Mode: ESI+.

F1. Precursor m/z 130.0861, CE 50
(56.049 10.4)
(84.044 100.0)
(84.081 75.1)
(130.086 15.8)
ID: Composition C6H12NO2+; not identified further. May be an in-source fragment. Retention time: 42 s.
Fragment ions: 130.086 C6H12NO2+ precursor | 84.081 C5H10N+ (loss of CH2O2) | 84.044 C4H6NO+ (loss of C2H6O) | 56.049 C3H6N+ (loss of C3H6O2)

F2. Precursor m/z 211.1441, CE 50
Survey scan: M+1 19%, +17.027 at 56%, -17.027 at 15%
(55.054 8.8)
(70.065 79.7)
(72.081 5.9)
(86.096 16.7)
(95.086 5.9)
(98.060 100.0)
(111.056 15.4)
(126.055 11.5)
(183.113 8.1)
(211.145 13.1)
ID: Composition C11H19N2O2+; not identified further. Retention time: 42 s.
Fragment ions: 211.145 C11H19N2O2+ precursor | 183.113 C9H15N2O2+ (loss of C2H4) | 126.055 C6H8NO2+ (loss of C5H11N) | 111.056 C5H7N2O+ (loss of C6H12O) | 98.060 C5H8NO+ (loss of C6H11NO) | 95.086 C7H11+ (loss of C4H8N2O2) | 86.096 C5H12N+ (loss of C6H7NO2) | 72.081 C4H10N+ (loss of C7H9NO2) | 70.065 C4H8N+ (loss of C7H11NO2) | 55.054 C4H7+ (loss of C7H12N2O2)

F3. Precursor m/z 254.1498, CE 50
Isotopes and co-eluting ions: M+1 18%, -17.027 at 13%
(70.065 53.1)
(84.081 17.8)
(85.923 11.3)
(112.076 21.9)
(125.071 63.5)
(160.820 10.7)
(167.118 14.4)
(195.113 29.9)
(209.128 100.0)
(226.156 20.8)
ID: Composition C12H20N3O3+; not identified further. Retention time: 42 s.
Fragment ions: 209.128 C11H17N2O2+ (loss of CH3NO) | 195.113 C10H15N2O2+ (loss of C2H5NO) | 167.118 C9H15N2O+ (loss of C3H5NO2) | 125.071 C6H9N2O+ (loss of C6H11NO2) | 112.076 C6H10NO+ (loss of C6H10N2O2) | 84.081 C5H10N+ (loss of C7H10N2O3) | 70.065 C4H8N+ (loss of C8H12N2O3)

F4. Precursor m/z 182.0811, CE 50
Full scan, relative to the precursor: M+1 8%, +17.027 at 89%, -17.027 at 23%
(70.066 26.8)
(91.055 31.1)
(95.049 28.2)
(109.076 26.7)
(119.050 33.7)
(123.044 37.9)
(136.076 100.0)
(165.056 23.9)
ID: C9H11NO3, seen as [M+H]+. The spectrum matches Tyrosine, NC(Cc1ccc(O)cc1)C(=O)O (MSI level 2). Retention time: 42 s.
Fragment ions: 136.076 C8H10NO+ (loss of CH2O2) | 123.044 C7H7O2+ (loss of C2H5NO) | 95.049 C6H7O+ (loss of C3H5NO2) | 91.055 C7H7+ (loss of C2H5NO3)

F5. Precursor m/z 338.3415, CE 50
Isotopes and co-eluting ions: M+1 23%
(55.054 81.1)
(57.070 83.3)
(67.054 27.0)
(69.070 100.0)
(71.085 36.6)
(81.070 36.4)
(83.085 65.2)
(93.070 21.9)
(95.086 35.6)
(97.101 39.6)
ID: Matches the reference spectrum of FA 22:1 amide: C22H43NO, ion [M+H]+. Retention time: 43 s.
Fragment ions: 97.101 C7H13+ | 95.086 C7H11+ | 93.070 C7H9+ | 83.085 C6H11+ | 81.070 C6H9+ | 71.085 C5H11+ | 69.070 C5H9+ | 67.054 C5H7+ | 57.070 C4H9+ | 55.054 C4H7+

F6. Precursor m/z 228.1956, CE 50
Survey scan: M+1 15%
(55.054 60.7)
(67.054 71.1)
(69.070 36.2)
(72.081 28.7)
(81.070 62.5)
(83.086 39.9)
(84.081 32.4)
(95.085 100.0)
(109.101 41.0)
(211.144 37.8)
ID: C13H26NO2+; most likely C13H25NO2 as [M+H]+. No structure assigned. Retention time: 43 s.
Candidates for C13H25NO2 [M+H]+, with the chance of each: 29% 13-aminotridec-8-enoic acid, NCCCCC=CCCCCCCC(=O)O | 4% 2-aminotridec-12-enoic acid, C=CCCCCCCCCCC(N)C(=O)O | 3% 12-oxotridecanamide, CC(=O)CCCCCCCCCCC(N)=O | 64% not listed
Fragment ions: 109.101 C8H13+ (loss of C5H13NO2) | 95.085 C7H11+ (loss of C6H15NO2) | 84.081 C5H10N+ (loss of C8H16O2) | 83.086 C6H11+ (loss of C7H15NO2) | 81.070 C6H9+ (loss of C7H17NO2) | 72.081 C4H10N+ (loss of C9H16O2) | 69.070 C5H9+ (loss of C8H17NO2) | 67.054 C5H7+ (loss of C8H19NO2) | 55.054 C4H7+ (loss of C9H19NO2)

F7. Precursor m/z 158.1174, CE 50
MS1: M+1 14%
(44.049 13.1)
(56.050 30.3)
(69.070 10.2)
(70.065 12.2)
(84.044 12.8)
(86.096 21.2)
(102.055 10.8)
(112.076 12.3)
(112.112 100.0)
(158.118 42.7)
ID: C8H16NO2+; most likely C8H15NO2 as [M+H]+. No structure assigned. Retention time: 43 s.
Candidates for C8H15NO2 [M+H]+, with the chance of each: 8% 2-(ethenylamino)-4-methylpentanoic acid, C=CNC(CC(C)C)C(=O)O | 4% 2-methyl-4-(2-methylpropyl)-1,3-oxazolidin-5-one, CC(C)CC1NC(C)OC1=O | 88% not listed
Fragment ions: 158.118 C8H16NO2+ precursor | 112.112 C7H14N+ (loss of CH2O2) | 112.076 C6H10NO+ (loss of C2H6O) | 102.055 C4H8NO2+ (loss of C4H8) | 86.096 C5H12N+ (loss of C3H4O2) | 84.044 C4H6NO+ (loss of C4H10O) | 70.065 C4H8N+ (loss of C4H8O2) | 69.070 C5H9+ (loss of C3H7NO2) | 56.050 C3H6N+ (loss of C5H10O2) | 44.049 C2H6N+ (loss of C6H10O2)

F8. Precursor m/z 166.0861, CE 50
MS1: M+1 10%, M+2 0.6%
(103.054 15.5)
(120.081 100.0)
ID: [M+H]+ of Phenylalanine (C9H11NO2); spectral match. NC(Cc1ccccc1)C(=O)O. Retention time: 43 s.
Fragment ions: 120.081 C8H10N+ (loss of CH2O2) | 103.054 C8H7+ (loss of CH5NO2)

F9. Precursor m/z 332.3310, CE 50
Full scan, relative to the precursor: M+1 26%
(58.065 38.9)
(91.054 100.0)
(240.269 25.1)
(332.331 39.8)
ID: Benzyl-dimethyl-tetradecylammonium, CCCCCCCCCCCCCC[N+](C)(C)Cc1ccccc1 or a close isomer (C23H42N, [M]+). Retention time: 44 s.
Candidates for C23H42N [M]+, with the chance of each: 97% Benzyl-dimethyl-tetradecylammonium, CCCCCCCCCCCCCC[N+](C)(C)Cc1ccccc1 | 3% not listed
Fragment ions: 332.331 C23H42N+ precursor | 240.269 C16H34N+ (loss of C7H8) | 91.054 C7H7+ | 58.065 C3H8N+

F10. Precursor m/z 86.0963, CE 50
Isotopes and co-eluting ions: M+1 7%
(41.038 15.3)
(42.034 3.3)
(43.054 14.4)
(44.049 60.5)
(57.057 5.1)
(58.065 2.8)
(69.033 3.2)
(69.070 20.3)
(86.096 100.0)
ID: Composition C5H12N+; not identified further. May be an in-source fragment. Retention time: 44 s.
Fragment ions: 86.096 C5H12N+ precursor | 69.070 C5H9+ (loss of NH3) | 58.065 C3H8N+ (loss of C2H4) | 44.049 C2H6N+ (loss of C3H6) | 43.054 C3H7+ (loss of C2H5N) | 42.034 C2H4N+ (loss of C3H8) | 41.038 C3H5+ (loss of C2H7N)

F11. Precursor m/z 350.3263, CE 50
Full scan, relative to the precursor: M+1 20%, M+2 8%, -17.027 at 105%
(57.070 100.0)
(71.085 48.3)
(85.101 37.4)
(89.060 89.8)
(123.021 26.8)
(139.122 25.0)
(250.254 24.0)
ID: C19H44NO4+; most likely C19H40O4 as [M+NH4]+. No structure assigned. Retention time: 44 s.
Candidates for C19H40O4 [M+NH4]+, with the chance of each: 46% 2-[2-(2-tridecoxyethoxy)ethoxy]ethanol, CCCCCCCCCCCCCOCCOCCOCCO | 7% 2-[2-[2-(11-methyldodecoxy)ethoxy]ethoxy]ethanol, CC(C)CCCCCCCCCCOCCOCCOCCO | 47% not listed
Fragment ions: 85.101 C6H13+ | 71.085 C5H11+ | 57.070 C4H9+

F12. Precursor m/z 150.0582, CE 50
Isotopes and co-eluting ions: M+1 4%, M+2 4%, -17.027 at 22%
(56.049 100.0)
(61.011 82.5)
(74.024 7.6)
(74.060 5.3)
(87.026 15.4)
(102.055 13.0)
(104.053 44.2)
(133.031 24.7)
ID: Methionine, C5H11NO2S, [M+H]+, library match (level 2). SMILES CSCCC(N)C(=O)O. Retention time: 44 s.
Fragment ions: 133.031 C5H9O2S+ (loss of NH3) | 104.053 C4H10NS+ (loss of CH2O2) | 102.055 C4H8NO2+ (loss of CH4S) | 87.026 C4H7S+ (loss of CH5NO2) | 74.060 C3H8NO+ (loss of C2H4OS) | 74.024 C2H4NO2+ (loss of C3H8S) | 61.011 C2H5S+ (loss of C3H7NO2) | 56.049 C3H6N+ (loss of C2H6O2S)

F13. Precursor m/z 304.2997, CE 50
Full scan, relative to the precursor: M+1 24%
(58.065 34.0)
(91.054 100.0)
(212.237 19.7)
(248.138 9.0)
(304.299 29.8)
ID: Composition C21H38N+; not identified further. Retention time: 45 s.
Fragment ions: 304.299 C21H38N+ precursor | 212.237 C14H30N+ (loss of C7H8) | 91.054 C7H7+ | 58.065 C3H8N+

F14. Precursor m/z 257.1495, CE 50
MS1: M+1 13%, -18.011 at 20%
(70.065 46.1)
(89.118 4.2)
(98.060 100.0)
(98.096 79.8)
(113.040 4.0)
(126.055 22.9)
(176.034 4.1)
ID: Composition C12H21N2O4+; not identified further. Retention time: 45 s.
Candidates for C12H20N2O4 [M+H]+, with the chance of each: 6% CCC(C)C(NC(=O)C1CCCN1C=O)C(=O)O (in silico) | 4% CC(C)CC(NC(=O)C1CCCN1C=O)C(=O)O (in silico) | 90% not listed
Fragment ions: 126.055 C6H8NO2+ (loss of C6H13NO2) | 98.096 C6H12N+ (loss of C6H9NO4) | 98.060 C5H8NO+ (loss of C7H13NO3) | 70.065 C4H8N+ (loss of C8H13NO4)

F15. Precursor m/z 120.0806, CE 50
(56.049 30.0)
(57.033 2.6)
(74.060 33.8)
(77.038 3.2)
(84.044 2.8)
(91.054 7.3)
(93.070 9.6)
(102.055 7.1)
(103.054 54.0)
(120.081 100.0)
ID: Composition C8H10N+; not identified further. May be an in-source fragment. Retention time: 46 s.
Fragment ions: 120.081 C8H10N+ precursor | 103.054 C8H7+ (loss of NH3) | 93.070 C7H9+ (loss of HCN) | 91.054 C7H7+ (loss of CH3N) | 77.038 C6H5+ (loss of C2H5N) | 56.049 C3H6N+ (loss of C5H4)

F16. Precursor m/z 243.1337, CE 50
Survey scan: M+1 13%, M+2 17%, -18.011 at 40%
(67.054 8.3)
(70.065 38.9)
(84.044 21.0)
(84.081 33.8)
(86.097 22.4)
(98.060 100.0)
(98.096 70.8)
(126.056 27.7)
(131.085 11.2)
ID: Composition C11H19N2O4+; not identified further. Retention time: 46 s.
Fragment ions: 131.085 C10H11+ (loss of CH8N2O4) | 126.056 C6H8NO2+ (loss of C5H11NO2) | 98.096 C6H12N+ (loss of C5H7NO4) | 98.060 C5H8NO+ (loss of C6H11NO3) | 86.097 C5H12N+ (loss of C6H7NO4) | 84.081 C5H10N+ (loss of C6H9NO4) | 84.044 C4H6NO+ (loss of C7H13NO3) | 70.065 C4H8N+ (loss of C7H11NO4) | 67.054 C5H7+ (loss of C6H12N2O4)

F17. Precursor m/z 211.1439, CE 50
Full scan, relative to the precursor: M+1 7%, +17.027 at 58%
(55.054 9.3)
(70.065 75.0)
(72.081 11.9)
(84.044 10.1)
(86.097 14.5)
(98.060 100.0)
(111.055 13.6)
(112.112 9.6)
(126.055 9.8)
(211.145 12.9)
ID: Composition C11H19N2O2+; not identified further. Retention time: 47 s.
Fragment ions: 211.145 C11H19N2O2+ precursor | 126.055 C6H8NO2+ (loss of C5H11N) | 112.112 C7H14N+ (loss of C4H5NO2) | 111.055 C5H7N2O+ (loss of C6H12O) | 98.060 C5H8NO+ (loss of C6H11NO) | 86.097 C5H12N+ (loss of C6H7NO2) | 84.044 C4H6NO+ (loss of C7H13NO) | 72.081 C4H10N+ (loss of C7H9NO2) | 70.065 C4H8N+ (loss of C7H11NO2) | 55.054 C4H7+ (loss of C7H12N2O2)

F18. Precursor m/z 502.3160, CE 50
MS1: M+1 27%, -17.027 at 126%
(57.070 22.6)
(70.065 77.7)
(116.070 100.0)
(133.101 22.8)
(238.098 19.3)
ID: Best ion formula, uncertain: C29H44NO6+. Retention time: 47 s.
Fragment ions: 238.098 C16H14O2+• | 133.101 C10H13+ | 116.070 C5H10NO2+ | 70.065 C4H8N+ | 57.070 C4H9+

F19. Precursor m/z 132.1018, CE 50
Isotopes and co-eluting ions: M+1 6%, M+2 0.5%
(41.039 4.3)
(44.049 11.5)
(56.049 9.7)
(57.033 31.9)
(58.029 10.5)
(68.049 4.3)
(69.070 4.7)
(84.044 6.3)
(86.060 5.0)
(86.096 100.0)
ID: Composition C6H14NO2+; not identified further. Retention time: 48 s.
Fragment ions: 86.096 C5H12N+ (loss of CH2O2) | 86.060 C4H8NO+ (loss of C2H6O) | 84.044 C4H6NO+ (loss of C2H8O) | 69.070 C5H9+ (loss of CH5NO2) | 68.049 C4H6N+ (loss of C2H8O2) | 58.029 C2H4NO+ (loss of C4H10O) | 57.033 C3H5O+ (loss of C3H9NO) | 56.049 C3H6N+ (loss of C3H8O2) | 44.049 C2H6N+ (loss of C4H8O2) | 41.039 C3H5+ (loss of C3H9NO2)

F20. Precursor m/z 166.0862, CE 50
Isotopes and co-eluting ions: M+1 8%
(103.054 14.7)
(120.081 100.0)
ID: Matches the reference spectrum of Phenylalanine. Formula C9H11NO2, ion [M+H]+, structure NC(Cc1ccccc1)C(=O)O. Retention time: 48 s.
Fragment ions: 120.081 C8H10N+ (loss of CH2O2) | 103.054 C8H7+ (loss of CH5NO2)

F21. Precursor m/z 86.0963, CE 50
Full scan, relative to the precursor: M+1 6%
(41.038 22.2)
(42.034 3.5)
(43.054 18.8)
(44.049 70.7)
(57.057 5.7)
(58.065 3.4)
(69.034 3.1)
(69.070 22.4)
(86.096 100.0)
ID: Composition C5H12N+; not identified further. May be an in-source fragment. Retention time: 48 s.
Fragment ions: 86.096 C5H12N+ precursor | 69.070 C5H9+ (loss of NH3) | 58.065 C3H8N+ (loss of C2H4) | 44.049 C2H6N+ (loss of C3H6) | 43.054 C3H7+ (loss of C2H5N) | 42.034 C2H4N+ (loss of C3H8) | 41.038 C3H5+ (loss of C2H7N)

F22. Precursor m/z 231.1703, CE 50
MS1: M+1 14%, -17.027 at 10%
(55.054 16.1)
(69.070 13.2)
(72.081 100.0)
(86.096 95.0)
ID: Tentative: ValylIsoleucine (C11H22N2O3, [M+H]+), CCC(C)C(NC(=O)C(N)C(C)C)C(=O)O, or a close isomer. The spectrum does not separate it from Leucylvaline (CC(C)CC(N)C(=O)NC(C(=O)O)C(C)C). Retention time: 48 s.
Fragment ions: 86.096 C5H12N+ (loss of C6H11NO3) | 72.081 C4H10N+ (loss of C7H13NO3) | 55.054 C4H7+ (loss of C7H16N2O3)

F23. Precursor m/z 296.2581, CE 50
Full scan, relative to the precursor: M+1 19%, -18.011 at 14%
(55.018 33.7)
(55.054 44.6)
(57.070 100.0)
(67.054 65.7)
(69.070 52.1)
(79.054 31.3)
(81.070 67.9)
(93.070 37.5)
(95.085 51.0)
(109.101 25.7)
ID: Composition C18H34NO2+; not identified further. Retention time: 49 s.
Fragment ions: 109.101 C8H13+ (loss of C10H21NO2) | 95.085 C7H11+ | 93.070 C7H9+ | 81.070 C6H9+ | 79.054 C6H7+ | 69.070 C5H9+ | 67.054 C5H7+ | 57.070 C4H9+ | 55.054 C4H7+ | 55.018 C3H3O+

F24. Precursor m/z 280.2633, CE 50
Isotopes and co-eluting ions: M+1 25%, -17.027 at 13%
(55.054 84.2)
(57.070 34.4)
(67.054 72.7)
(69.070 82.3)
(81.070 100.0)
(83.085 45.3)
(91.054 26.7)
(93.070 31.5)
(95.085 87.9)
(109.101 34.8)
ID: Composition C18H34NO+; not identified further. Retention time: 49 s.
Fragment ions: 109.101 C8H13+ (loss of C10H21NO) | 95.085 C7H11+ (loss of C11H23NO) | 93.070 C7H9+ (loss of C11H25NO) | 91.054 C7H7+ (loss of C11H27NO) | 83.085 C6H11+ (loss of C12H23NO) | 81.070 C6H9+ (loss of C12H25NO) | 69.070 C5H9+ | 67.054 C5H7+ | 57.070 C4H9+ | 55.054 C4H7+

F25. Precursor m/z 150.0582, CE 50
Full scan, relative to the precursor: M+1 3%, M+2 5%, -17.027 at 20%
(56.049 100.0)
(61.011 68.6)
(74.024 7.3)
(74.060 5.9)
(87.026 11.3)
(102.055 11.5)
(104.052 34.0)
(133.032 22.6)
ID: Methionine, C5H11NO2S, [M+H]+, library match (level 2). SMILES CSCCC(N)C(=O)O. Retention time: 49 s.
Fragment ions: 133.032 C5H9O2S+ (loss of NH3) | 104.052 C4H10NS+ (loss of CH2O2) | 102.055 C4H8NO2+ (loss of CH4S) | 87.026 C4H7S+ (loss of CH5NO2) | 74.060 C3H8NO+ (loss of C2H4OS) | 74.024 C2H4NO2+ (loss of C3H8S) | 61.011 C2H5S+ (loss of C3H7NO2) | 56.049 C3H6N+ (loss of C2H6O2S)

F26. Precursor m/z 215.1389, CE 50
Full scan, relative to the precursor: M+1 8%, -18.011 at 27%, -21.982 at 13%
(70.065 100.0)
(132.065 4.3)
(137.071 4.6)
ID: Composition C10H19N2O3+; not identified further. Retention time: 49 s.
Fragment ions: 137.071 C7H9N2O+ (loss of C3H10O2) | 132.065 C5H10NO3+ (loss of C5H9N) | 70.065 C4H8N+ (loss of C6H11NO3)

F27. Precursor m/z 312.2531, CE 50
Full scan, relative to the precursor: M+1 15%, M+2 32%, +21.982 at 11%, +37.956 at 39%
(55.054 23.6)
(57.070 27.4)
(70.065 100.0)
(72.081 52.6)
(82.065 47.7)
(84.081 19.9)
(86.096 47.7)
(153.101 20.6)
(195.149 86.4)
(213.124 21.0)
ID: Composition C18H34NO3+; not identified further. Retention time: 50 s.
Fragment ions: 86.096 C5H12N+ | 84.081 C5H10N+ | 82.065 C5H8N+ | 72.081 C4H10N+ | 70.065 C4H8N+ | 57.070 C4H9+ | 55.054 C4H7+

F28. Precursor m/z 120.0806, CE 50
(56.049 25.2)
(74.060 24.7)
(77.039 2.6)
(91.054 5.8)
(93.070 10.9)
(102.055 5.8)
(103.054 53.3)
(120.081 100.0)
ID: Composition C8H10N+; not identified further. May be an in-source fragment. Retention time: 51 s.
Fragment ions: 120.081 C8H10N+ precursor | 103.054 C8H7+ (loss of NH3) | 93.070 C7H9+ (loss of HCN) | 91.054 C7H7+ (loss of CH3N) | 77.039 C6H5+ (loss of C2H5N) | 56.049 C3H6N+ (loss of C5H4)

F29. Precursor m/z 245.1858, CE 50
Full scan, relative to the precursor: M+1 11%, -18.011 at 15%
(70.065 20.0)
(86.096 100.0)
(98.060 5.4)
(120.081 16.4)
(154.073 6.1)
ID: C12H25N2O3+; most likely C12H24N2O3 as [M+H]+. No structure assigned. Retention time: 52 s.
Candidates for C12H24N2O3 [M+H]+, with the chance of each: 8% Isoleucylisoleucine, CCC(C)C(N)C(=O)NC(C(=O)O)C(C)CC | 6% H-Leu-Ile-OH, CCC(C)C(NC(=O)C(N)CC(C)C)C(=O)O | 5% Leucylleucine, CC(C)CC(N)C(=O)NC(CC(C)C)C(=O)O | 4% H-Ile-Leu-OH, CCC(C)C(N)C(=O)NC(CC(C)C)C(=O)O | 77% not listed
Fragment ions: 120.081 C8H10N+ (loss of C4H15NO3) | 98.060 C5H8NO+ (loss of C7H17NO2) | 86.096 C5H12N+ (loss of C7H13NO3) | 70.065 C4H8N+ (loss of C8H17NO3)

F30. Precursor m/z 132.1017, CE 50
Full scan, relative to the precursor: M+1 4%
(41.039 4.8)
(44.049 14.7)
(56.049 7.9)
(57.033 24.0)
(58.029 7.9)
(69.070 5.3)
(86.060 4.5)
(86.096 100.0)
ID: Formula C6H13NO2, ion [M+H]+. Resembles Leucine (CC(C)CC(N)C(=O)O) but not peak for peak; possibly an isomer. Ambiguous: Norleucine (CCCCC(N)C(=O)O) fits too. Retention time: 53 s.
Fragment ions: 86.096 C5H12N+ (loss of CH2O2) | 69.070 C5H9+ (loss of CH5NO2) | 44.049 C2H6N+ (loss of C4H8O2) | 41.039 C3H5+ (loss of C3H9NO2)

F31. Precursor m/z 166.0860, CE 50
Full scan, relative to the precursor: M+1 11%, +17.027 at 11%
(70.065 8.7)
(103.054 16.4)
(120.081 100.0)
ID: C9H11NO2, seen as [M+H]+. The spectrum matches Phenylalanine, NC(Cc1ccccc1)C(=O)O (MSI level 2). Retention time: 53 s.
Fragment ions: 120.081 C8H10N+ (loss of CH2O2) | 103.054 C8H7+ (loss of CH5NO2)

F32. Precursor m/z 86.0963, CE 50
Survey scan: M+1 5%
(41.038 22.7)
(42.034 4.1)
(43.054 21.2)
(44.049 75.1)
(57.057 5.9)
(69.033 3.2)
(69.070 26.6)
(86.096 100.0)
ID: Composition C5H12N+; not identified further. May be an in-source fragment. Retention time: 53 s.
Fragment ions: 86.096 C5H12N+ precursor | 69.070 C5H9+ (loss of NH3) | 44.049 C2H6N+ (loss of C3H6) | 43.054 C3H7+ (loss of C2H5N) | 42.034 C2H4N+ (loss of C3H8) | 41.038 C3H5+ (loss of C2H7N)

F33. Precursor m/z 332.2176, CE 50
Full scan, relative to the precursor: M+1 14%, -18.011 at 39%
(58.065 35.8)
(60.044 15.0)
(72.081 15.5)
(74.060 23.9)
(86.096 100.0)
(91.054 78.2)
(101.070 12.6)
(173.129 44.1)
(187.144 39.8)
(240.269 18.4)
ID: C15H30N3O5+; most likely C15H29N3O5 as [M+H]+. No structure assigned. Class: Carboxylic acids and derivatives. Retention time: 53 s.
Fragment ions: 187.144 C9H19N2O2+ (loss of C6H11NO3) | 173.129 C8H17N2O2+ (loss of C7H13NO3) | 101.070 C4H9N2O+ | 91.054 C7H7+ | 86.096 C5H12N+ | 74.060 C3H8NO+ | 72.081 C4H10N+ | 60.044 C2H6NO+ | 58.065 C3H8N+

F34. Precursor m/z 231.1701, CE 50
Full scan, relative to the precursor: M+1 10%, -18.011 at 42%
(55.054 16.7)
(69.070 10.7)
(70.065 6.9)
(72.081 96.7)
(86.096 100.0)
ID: Level 3: C11H22N2O3 | [M+H]+ | ValylIsoleucine or isomer | C(NC(=O)C(N)C(C)C)(C(=O)O)C(C)CC Could also be Leucylvaline (CC(C)CC(N)C(=O)NC(C(=O)O)C(C)C). Retention time: 54 s.
Fragment ions: 86.096 C5H12N+ (loss of C6H11NO3) | 72.081 C4H10N+ (loss of C7H13NO3) | 70.065 C4H8N+ (loss of C7H15NO3) | 55.054 C4H7+ (loss of C7H16N2O3)

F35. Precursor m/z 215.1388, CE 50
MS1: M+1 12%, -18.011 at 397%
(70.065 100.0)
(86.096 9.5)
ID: C10H18N2O3, [M+H]+: H-Pro-Val-OH or an isomer (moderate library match). CC(C)C(NC(=O)C1CCCN1)C(=O)O. Retention time: 54 s.
Fragment ions: 86.096 C5H12N+ (loss of C5H7NO3) | 70.065 C4H8N+ (loss of C6H11NO3)

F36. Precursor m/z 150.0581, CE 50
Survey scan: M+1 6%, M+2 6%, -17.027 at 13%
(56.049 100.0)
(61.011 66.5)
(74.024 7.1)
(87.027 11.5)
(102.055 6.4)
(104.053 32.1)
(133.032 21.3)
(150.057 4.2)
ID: [M+H]+, C5H11NO2S, CSCCC(N)C(=O)O, Methionine [level 2]. Retention time: 54 s.
Fragment ions: 150.057 C5H12NO2S+ precursor | 133.032 C5H9O2S+ (loss of NH3) | 104.053 C4H10NS+ (loss of CH2O2) | 102.055 C4H8NO2+ (loss of CH4S) | 87.027 C4H7S+ (loss of CH5NO2) | 74.024 C2H4NO2+ (loss of C3H8S) | 61.011 C2H5S+ (loss of C3H7NO2) | 56.049 C3H6N+ (loss of C2H6O2S)

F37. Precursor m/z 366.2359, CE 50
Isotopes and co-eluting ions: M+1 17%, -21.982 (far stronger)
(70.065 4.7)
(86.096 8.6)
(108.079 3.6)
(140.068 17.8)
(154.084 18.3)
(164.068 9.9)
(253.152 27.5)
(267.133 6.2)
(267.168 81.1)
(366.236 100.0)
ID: C17H33N3NaO4+; most likely C17H33N3O4 as [M+Na]+. No structure assigned. Retention time: 54 s.
Fragment ions: 366.236 C17H33N3NaO4+ precursor | 267.168 C12H24N2NaO3+ (loss of C5H9NO) | 253.152 C11H22N2NaO3+ (loss of C6H11NO) | 164.068 C7H11NNaO2+ | 154.084 C6H13NNaO2+ | 140.068 C5H11NNaO2+ | 108.079 C5H11NNa+ | 86.096 C5H12N+ | 70.065 C4H8N+

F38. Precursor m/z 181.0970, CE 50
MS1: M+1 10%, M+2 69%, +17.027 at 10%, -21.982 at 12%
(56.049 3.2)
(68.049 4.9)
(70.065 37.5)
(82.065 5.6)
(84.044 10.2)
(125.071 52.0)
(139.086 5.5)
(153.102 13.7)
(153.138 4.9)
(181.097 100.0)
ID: Composition C9H13N2O2+; not identified further. May be an in-source fragment. Retention time: 54 s.
Fragment ions: 181.097 C9H13N2O2+ precursor | 153.102 C8H13N2O+ (loss of CO) | 139.086 C7H11N2O+ (loss of C2H2O) | 125.071 C6H9N2O+ (loss of C3H4O) | 84.044 C4H6NO+ (loss of C5H7NO) | 82.065 C5H8N+ (loss of C4H5NO2) | 70.065 C4H8N+ (loss of C5H5NO2) | 68.049 C4H6N+ (loss of C5H7NO2) | 56.049 C3H6N+ (loss of C6H7NO2)

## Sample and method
Source: Escherichia coli
Instrument: Thermo Orbitrap Exploris 240
Material: culture supernatant
Strain: clinical isolate
Dose: 4x MIC
Time: 0 h
Dataset: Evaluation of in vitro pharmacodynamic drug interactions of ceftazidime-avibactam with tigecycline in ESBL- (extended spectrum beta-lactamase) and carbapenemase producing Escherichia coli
